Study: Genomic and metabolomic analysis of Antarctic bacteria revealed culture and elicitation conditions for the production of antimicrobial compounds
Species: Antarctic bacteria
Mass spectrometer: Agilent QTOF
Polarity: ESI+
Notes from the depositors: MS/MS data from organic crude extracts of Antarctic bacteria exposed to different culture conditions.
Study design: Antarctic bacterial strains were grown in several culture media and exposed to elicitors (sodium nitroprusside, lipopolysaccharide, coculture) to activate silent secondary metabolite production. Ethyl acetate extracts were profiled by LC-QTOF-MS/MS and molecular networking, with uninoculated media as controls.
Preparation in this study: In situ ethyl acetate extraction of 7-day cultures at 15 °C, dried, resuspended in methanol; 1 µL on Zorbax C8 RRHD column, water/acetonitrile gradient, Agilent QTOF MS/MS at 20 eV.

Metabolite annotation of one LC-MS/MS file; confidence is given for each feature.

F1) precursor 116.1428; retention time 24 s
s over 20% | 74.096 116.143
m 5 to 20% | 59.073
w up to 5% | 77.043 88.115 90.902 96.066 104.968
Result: Composition C7H18N+; not identified further. Class: Organonitrogen compounds. Confidence 0.99.
Annotated peaks: 74.096 C4H12N+ (loss of C3H6); 116.143 C7H18N+ (precursor)

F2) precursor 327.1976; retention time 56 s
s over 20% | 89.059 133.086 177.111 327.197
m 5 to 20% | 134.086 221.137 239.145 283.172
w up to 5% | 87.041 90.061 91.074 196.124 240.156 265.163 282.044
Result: [M+H]+ of C14H30O8: heptaethylene glycol, OCCOCCOCCOCCOCCOCCOCCO. Class: Organooxygen compounds. Confidence 0.95.
Annotated peaks: 89.059 C4H9O2+ from *CCOCCO; 133.086 C6H13O3+ from *CCOCCOCCO; 177.111 C8H17O4+ from *CCOCCOCCOCCO; 221.137 C10H21O5+ from *CCOCCOCCOCCOCCO; 265.163 C12H25O6+ from *CCOCCOCCOCCOCCOCCO; 283.172 C12H27O7+ (loss of C2H4O); 327.197 C14H31O8+ (precursor)
Candidates for C14H30O8 [M+H]+, with the chance of each: heptaethylene glycol, OCCOCCOCCOCCOCCOCCOCCO: 0.95; not listed: 0.05

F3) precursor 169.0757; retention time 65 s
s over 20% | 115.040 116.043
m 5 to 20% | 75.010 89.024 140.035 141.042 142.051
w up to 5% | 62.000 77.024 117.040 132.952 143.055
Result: Ion C11H9N2+, likely [M+H]+ of C11H8N2; structure open. Confidence 0.97.
Candidates for C11H8N2 [M+H]+, with the chance of each: Norharman, c1ccc2c(c1)[nH]c1cnccc12: 0.38; 5-Carboline, c1ccc2c(c1)[nH]c1ccncc12: 0.05; Carboline, c1ccc2c(c1)[nH]c1ncccc12: 0.04; N#CC1C2=CC=NC2=CC2=CCC21: 0.03; not listed: 0.50
